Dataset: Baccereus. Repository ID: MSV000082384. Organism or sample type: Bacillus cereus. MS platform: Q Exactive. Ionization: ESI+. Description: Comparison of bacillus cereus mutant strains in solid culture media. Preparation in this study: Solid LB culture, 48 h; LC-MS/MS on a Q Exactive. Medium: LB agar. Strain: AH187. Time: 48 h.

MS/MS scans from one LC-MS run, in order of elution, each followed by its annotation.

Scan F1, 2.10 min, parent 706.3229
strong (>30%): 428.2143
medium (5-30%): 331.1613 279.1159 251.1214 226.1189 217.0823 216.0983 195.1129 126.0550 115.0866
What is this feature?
Likely formula C32H47N7O9S ([M+H]+, ion C32H48N7O9S+). Class: Polypeptides.
Chance of each structure for C32H47N7O9S [M+H]+: CSCCC(N)C(=O)NC(Cc1ccccc1)C(=O)N1CCCC1C(=O)N1CCCC1C(=O)NC(CCC(N)=O)C(=O)NC(CO)C(=O)O (in silico): 0.19 | something else: 0.81
Annotated peaks: 115.0866 C5H11N2O+ | 126.0550 C6H8NO2+ | 195.1129 C10H15N2O2+ | 226.1189 C10H16N3O3+ | 251.1214 C13H19N2OS+ | 331.1613 C13H23N4O6+ | 428.2143 C18H30N5O7+

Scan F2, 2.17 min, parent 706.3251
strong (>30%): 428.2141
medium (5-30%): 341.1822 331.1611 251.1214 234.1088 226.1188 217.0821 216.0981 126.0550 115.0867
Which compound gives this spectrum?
Likely formula C32H47N7O9S ([M+H]+, ion C32H48N7O9S+).
Chance of each structure for C32H47N7O9S [M+H]+: CSCCC(N)C(=O)NC(Cc1ccccc1)C(=O)N1CCCC1C(=O)N1CCCC1C(=O)NC(CCC(N)=O)C(=O)NC(CO)C(=O)O (in silico): 0.19 | something else: 0.81
Annotated peaks: 115.0867 C5H11N2O+ | 126.0550 C6H8NO2+ | 216.0981 C8H14N3O4+ | 217.0821 C8H13N2O5+ | 226.1188 C10H16N3O3+ | 251.1214 C13H19N2OS+ | 331.1611 C13H23N4O6+

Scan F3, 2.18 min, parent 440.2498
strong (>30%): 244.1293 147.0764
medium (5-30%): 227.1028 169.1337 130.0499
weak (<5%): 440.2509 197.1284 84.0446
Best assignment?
Likely formula C20H33N5O6 ([M+H]+, ion C20H34N5O6+).
Chance of each structure for C20H33N5O6 [M+H]+: CC(C)C(NC(=O)C1CCCN1)C(=O)N1CCCC1C(=O)NC(CCC(N)=O)C(=O)O (in silico): 0.24 | something else: 0.76
Annotated peaks: 130.0499 C5H8NO3+ | 147.0764 C5H11N2O3+ | 169.1337 C9H17N2O+ | 227.1028 C10H15N2O4+ | 244.1293 C10H18N3O4+ | 440.2509 C20H34N5O6+ (precursor)

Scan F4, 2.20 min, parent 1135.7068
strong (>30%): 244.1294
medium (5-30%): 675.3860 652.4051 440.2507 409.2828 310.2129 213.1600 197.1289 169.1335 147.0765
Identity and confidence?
Unassigned.

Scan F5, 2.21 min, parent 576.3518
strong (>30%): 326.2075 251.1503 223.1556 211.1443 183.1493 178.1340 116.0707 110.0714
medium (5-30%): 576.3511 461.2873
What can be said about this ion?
Likely formula C28H45N7O6 ([M+H]+, ion C28H46N7O6+). Class: Polypeptides.
Chance of each structure for C28H45N7O6 [M+H]+: CC(C)CC(NC(=O)C1CCCN1C(=O)C(CC(C)C)NC(=O)C(N)Cc1cnc[nH]1)C(=O)N1CCCC1C(=O)O: 0.30 | CC(C)CC(N)C(=O)NC(Cc1cnc[nH]1)C(=O)N1CCCC1C(=O)NC(CC(C)C)C(=O)N1CCCC1C(=O)O (in silico): 0.04 | something else: 0.66
Annotated peaks: 110.0714 C5H8N3+ | 116.0707 C5H10NO2+ | 178.1340 C10H16N3+ | 183.1493 C10H19N2O+ | 211.1443 C11H19N2O2+ | 223.1556 C11H19N4O+ | 461.2873 C23H37N6O4+ | 576.3511 C28H46N7O6+ (precursor)

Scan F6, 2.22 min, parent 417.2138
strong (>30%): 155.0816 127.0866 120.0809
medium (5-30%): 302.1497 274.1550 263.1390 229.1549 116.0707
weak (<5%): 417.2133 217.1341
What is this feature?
Likely formula C21H28N4O5 ([M+H]+, ion C21H29N4O5+).
Chance of each structure for C21H28N4O5 [M+H]+: NCC(=O)N1CCCC1C(=O)NC(Cc1ccccc1)C(=O)N1CCCC1C(=O)O (in silico): 0.21 | something else: 0.79
Annotated peaks: 116.0707 C5H10NO2+ | 120.0809 C8H10N+ | 127.0866 C6H11N2O+ | 155.0816 C7H11N2O2+ | 229.1549 C11H21N2O3+ | 263.1390 C14H19N2O3+ | 274.1550 C15H20N3O2+ | 302.1497 C16H20N3O3+ | 417.2133 C21H29N4O5+ (precursor)

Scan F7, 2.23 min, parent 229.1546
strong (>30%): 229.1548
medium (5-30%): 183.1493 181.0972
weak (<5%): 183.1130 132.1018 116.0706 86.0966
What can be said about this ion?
The ion is C11H21N2O3+. May be an in-source fragment.
Annotated peaks: 86.0966 C5H12N+ | 116.0706 C5H10NO2+ | 132.1018 C6H14NO2+ (loss of C5H7NO) | 181.0972 C9H13N2O2+ (loss of C2H8O) | 183.1130 C9H15N2O2+ (loss of C2H6O) | 183.1493 C10H19N2O+ (loss of CH2O2) | 229.1548 C11H21N2O3+ (precursor)

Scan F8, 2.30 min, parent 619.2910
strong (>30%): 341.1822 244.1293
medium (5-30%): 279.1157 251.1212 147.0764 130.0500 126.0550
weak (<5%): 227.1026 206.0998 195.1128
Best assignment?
Likely formula C29H42N6O7S ([M+H]+, ion C29H43N6O7S+).
Chance of each structure for C29H42N6O7S [M+H]+: CSCCC(N)C(=O)NC(Cc1ccccc1)C(=O)N1CCCC1C(=O)N1CCCC1C(=O)NC(CCC(N)=O)C(=O)O (in silico): 0.22 | something else: 0.78
Annotated peaks: 126.0550 C6H8NO2+ | 130.0500 C5H8NO3+ | 147.0764 C5H11N2O3+ | 195.1128 C10H15N2O2+ | 206.0998 C12H16NS+ | 227.1026 C10H15N2O4+ | 244.1293 C10H18N3O4+ | 251.1212 C13H19N2OS+ | 341.1822 C15H25N4O5+

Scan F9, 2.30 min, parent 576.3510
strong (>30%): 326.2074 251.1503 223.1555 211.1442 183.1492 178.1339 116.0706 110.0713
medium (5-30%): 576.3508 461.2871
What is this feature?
Likely formula C28H45N7O6 ([M+H]+, ion C28H46N7O6+).
Chance of each structure for C28H45N7O6 [M+H]+: CC(C)CC(NC(=O)C1CCCN1C(=O)C(CC(C)C)NC(=O)C(N)Cc1cnc[nH]1)C(=O)N1CCCC1C(=O)O: 0.30 | CC(C)CC(N)C(=O)NC(Cc1cnc[nH]1)C(=O)N1CCCC1C(=O)NC(CC(C)C)C(=O)N1CCCC1C(=O)O (in silico): 0.04 | something else: 0.66
Annotated peaks: 110.0713 C5H8N3+ | 116.0706 C5H10NO2+ | 178.1339 C10H16N3+ | 183.1492 C10H19N2O+ | 211.1442 C11H19N2O2+ | 223.1555 C11H19N4O+ | 461.2871 C23H37N6O4+ | 576.3508 C28H46N7O6+ (precursor)

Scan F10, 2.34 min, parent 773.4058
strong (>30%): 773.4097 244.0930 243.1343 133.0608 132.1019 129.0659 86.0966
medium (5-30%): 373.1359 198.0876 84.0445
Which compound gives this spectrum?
Likely formula C33H56N8O13 ([M+H]+, ion C33H57N8O13+).
Annotated peaks: 84.0445 C4H6NO+ | 86.0966 C5H12N+ | 129.0659 C5H9N2O2+ | 132.1019 C6H14NO2+ | 133.0608 C4H9N2O3+ | 198.0876 C8H12N3O3+ | 773.4097 C33H57N8O13+ (precursor)

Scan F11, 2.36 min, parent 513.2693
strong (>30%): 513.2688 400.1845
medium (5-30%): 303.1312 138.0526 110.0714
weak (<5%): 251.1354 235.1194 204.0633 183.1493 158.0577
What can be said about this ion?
Likely formula C25H38N4O6 ([M+Na]+, ion C25H38N4NaO6+). Class: Carboxylic acids and derivatives.
Chance of each structure for C25H38N4O6 [M+Na]+: tyrosyl-l-valyl-l-prolyl-l-leucine, CC(C)CC(NC(=O)C1CCCN1C(=O)C(NC(=O)C(N)Cc1ccc(O)cc1)C(C)C)C(=O)O: 0.20 | CCC(C)C(NC(=O)C1CCCN1C(=O)C(NC(=O)C(N)Cc1ccc(O)cc1)C(C)C)C(=O)O (in silico): 0.03 | something else: 0.77
Annotated peaks: 110.0714 C5H8N3+ | 138.0526 C5H9NNaO2+ | 158.0577 C8H9NNaO+ | 183.1493 C10H19N2O+ | 204.0633 C9H11NNaO3+ | 235.1194 C11H15N4O2+ | 400.1845 C19H27N3NaO5+ | 513.2688 C25H38N4NaO6+ (precursor)

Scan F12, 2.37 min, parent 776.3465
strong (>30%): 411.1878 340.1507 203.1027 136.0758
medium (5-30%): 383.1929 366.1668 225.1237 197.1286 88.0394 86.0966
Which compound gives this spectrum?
Likely formula C35H49N7O13 ([M+H]+, ion C35H50N7O13+). Class: Polypeptides.
Chance of each structure for C35H49N7O13 [M+H]+: CC(C)CC(NC(=O)C1CCC(=O)N1)C(=O)NC(CC(=O)O)C(=O)NC(C)C(=O)NC(Cc1ccc(O)cc1)C(=O)N1CCCC1C(=O)NC(CO)C(=O)O (in silico): 0.10 | something else: 0.90
Annotated peaks: 86.0966 C5H12N+ | 88.0394 C3H6NO2+ | 136.0758 C8H10NO+ | 197.1286 C10H17N2O2+ | 203.1027 C8H15N2O4+ | 225.1237 C11H17N2O3+

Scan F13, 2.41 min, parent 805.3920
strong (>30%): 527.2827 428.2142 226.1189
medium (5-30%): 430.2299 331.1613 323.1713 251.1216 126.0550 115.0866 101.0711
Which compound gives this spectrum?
Likely formula C37H56N8O10S ([M+H]+, ion C37H57N8O10S+).
Chance of each structure for C37H56N8O10S [M+H]+: CSCCC(N)C(=O)NC(Cc1ccccc1)C(=O)N1CCCC1C(=O)N1CCCC1C(=O)NC(CCC(N)=O)C(=O)NC(CO)C(=O)NC(C(=O)O)C(C)C (in silico): 0.19 | something else: 0.81
Annotated peaks: 101.0711 C4H9N2O+ | 115.0866 C5H11N2O+ | 126.0550 C6H8NO2+ | 226.1189 C10H16N3O3+

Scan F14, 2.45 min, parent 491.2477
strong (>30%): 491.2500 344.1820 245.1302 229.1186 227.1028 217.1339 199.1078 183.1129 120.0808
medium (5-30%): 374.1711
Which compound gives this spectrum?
Likely formula C24H34N4O7 ([M+H]+, ion C24H35N4O7+).
Chance of each structure for C24H34N4O7 [M+H]+: CC(C)C(NC(=O)C(CCC(=O)O)NC(=O)C1CCCN1C(=O)C(N)Cc1ccccc1)C(=O)O (in silico): 0.23 | something else: 0.77
Annotated peaks: 120.0808 C8H10N+ | 183.1129 C9H15N2O2+ | 199.1078 C9H15N2O3+ | 217.1339 C13H17N2O+ | 227.1028 C10H15N2O4+ | 229.1186 C10H17N2O4+ | 344.1820 C15H26N3O6+ | 374.1711 C19H24N3O5+ | 491.2500 C24H35N4O7+ (precursor)

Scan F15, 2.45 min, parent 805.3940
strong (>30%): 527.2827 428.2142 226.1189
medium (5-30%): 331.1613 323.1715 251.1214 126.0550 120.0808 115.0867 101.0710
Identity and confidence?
Likely formula C37H56N8O10S ([M+H]+, ion C37H57N8O10S+).
Chance of each structure for C37H56N8O10S [M+H]+: CSCCC(N)C(=O)NC(Cc1ccccc1)C(=O)N1CCCC1C(=O)N1CCCC1C(=O)NC(CCC(N)=O)C(=O)NC(CO)C(=O)NC(C(=O)O)C(C)C (in silico): 0.19 | something else: 0.81
Annotated peaks: 101.0710 C4H9N2O+ | 115.0867 C5H11N2O+ | 120.0808 C8H10N+ | 126.0550 C6H8NO2+ | 226.1189 C10H16N3O3+

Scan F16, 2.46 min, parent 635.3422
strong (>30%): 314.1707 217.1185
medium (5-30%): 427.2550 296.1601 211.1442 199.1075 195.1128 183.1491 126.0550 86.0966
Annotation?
Likely formula C30H46N6O9 ([M+H]+, ion C30H47N6O9+).
Chance of each structure for C30H46N6O9 [M+H]+: CC(C)CC(NC(=O)C1CCCN1C(=O)C1CCC(=O)N1)C(=O)N1CCCC1C(=O)N1CCCC1C(=O)NC(C(=O)O)C(C)O (in silico): 0.13 | CCC(C)C(NC(=O)C1CCCN1C(=O)C1CCC(=O)N1)C(=O)N1CCCC1C(=O)N1CCCC1C(=O)NC(C(=O)O)C(C)O (in silico): 0.03 | something else: 0.84
Annotated peaks: 86.0966 C5H12N+ | 126.0550 C6H8NO2+ | 183.1491 C10H19N2O+ | 195.1128 C10H15N2O2+ | 199.1075 C9H15N2O3+ | 211.1442 C11H19N2O2+ | 217.1185 C9H17N2O4+ | 296.1601 C14H22N3O4+ | 314.1707 C14H24N3O5+ | 427.2550 C20H35N4O6+

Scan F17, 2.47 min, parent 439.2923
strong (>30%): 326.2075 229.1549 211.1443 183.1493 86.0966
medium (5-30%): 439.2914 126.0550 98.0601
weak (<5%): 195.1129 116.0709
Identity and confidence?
Likely formula C22H38N4O5 ([M+H]+, ion C22H39N4O5+).
Chance of each structure for C22H38N4O5 [M+H]+: CC(C)CC(N)C(=O)N1CCCC1C(=O)N1CCCC1C(=O)NC(CC(C)C)C(=O)O: 0.09 | CCC(C)C(N)C(=O)N1CCCC1C(=O)N1CCCC1C(=O)NC(CC(C)C)C(=O)O (in silico): 0.07 | CCC(C)C(NC(=O)C1CCCN1C(=O)C1CCCN1C(=O)C(N)CC(C)C)C(=O)O (in silico): 0.04 | CCC(C)C(N)C(=O)N1CCCC1C(=O)N1CCCC1C(=O)NC(C(=O)O)C(C)CC (in silico): 0.04 | something else: 0.76
Annotated peaks: 86.0966 C5H12N+ | 98.0601 C5H8NO+ | 126.0550 C6H8NO2+ | 183.1493 C10H19N2O+ | 195.1129 C10H15N2O2+ | 211.1443 C11H19N2O2+ | 229.1549 C11H21N2O3+ | 326.2075 C16H28N3O4+ | 439.2914 C22H39N4O5+ (precursor)

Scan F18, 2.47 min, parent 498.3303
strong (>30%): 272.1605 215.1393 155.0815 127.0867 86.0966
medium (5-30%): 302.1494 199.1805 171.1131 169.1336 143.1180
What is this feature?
Likely formula C24H43N5O6 ([M+H]+, ion C24H44N5O6+).
Annotated peaks: 86.0966 C5H12N+ | 127.0867 C6H11N2O+ | 143.1180 C7H15N2O+ | 155.0815 C7H11N2O2+ | 169.1336 C9H17N2O+ | 171.1131 C8H15N2O2+ | 199.1805 C11H23N2O+ | 215.1393 C10H19N2O3+ | 272.1605 C12H22N3O4+

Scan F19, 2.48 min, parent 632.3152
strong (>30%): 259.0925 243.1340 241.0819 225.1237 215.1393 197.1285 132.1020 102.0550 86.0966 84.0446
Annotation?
Likely formula C27H45N5O12 ([M+H]+, ion C27H46N5O12+). Class: Carboxylic acids and derivatives.
Annotated peaks: 84.0446 C4H6NO+ | 86.0966 C5H12N+ | 102.0550 C4H8NO2+ | 132.1020 C6H14NO2+ | 197.1285 C10H17N2O2+ | 215.1393 C10H19N2O3+ | 225.1237 C11H17N2O3+ | 241.0819 C10H13N2O5+ | 243.1340 C11H19N2O4+ | 259.0925 C10H15N2O6+

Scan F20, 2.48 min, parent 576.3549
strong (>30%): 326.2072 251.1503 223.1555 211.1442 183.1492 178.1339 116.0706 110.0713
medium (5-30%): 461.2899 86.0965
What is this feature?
Likely formula C28H45N7O6 ([M+H]+, ion C28H46N7O6+).
Chance of each structure for C28H45N7O6 [M+H]+: CC(C)CC(NC(=O)C1CCCN1C(=O)C(CC(C)C)NC(=O)C(N)Cc1cnc[nH]1)C(=O)N1CCCC1C(=O)O: 0.30 | CC(C)CC(N)C(=O)NC(Cc1cnc[nH]1)C(=O)N1CCCC1C(=O)NC(CC(C)C)C(=O)N1CCCC1C(=O)O (in silico): 0.04 | something else: 0.66
Annotated peaks: 86.0965 C5H12N+ | 110.0713 C5H8N3+ | 116.0706 C5H10NO2+ | 178.1339 C10H16N3+ | 183.1492 C10H19N2O+ | 211.1442 C11H19N2O2+ | 223.1555 C11H19N4O+ | 326.2072 C16H28N3O4+
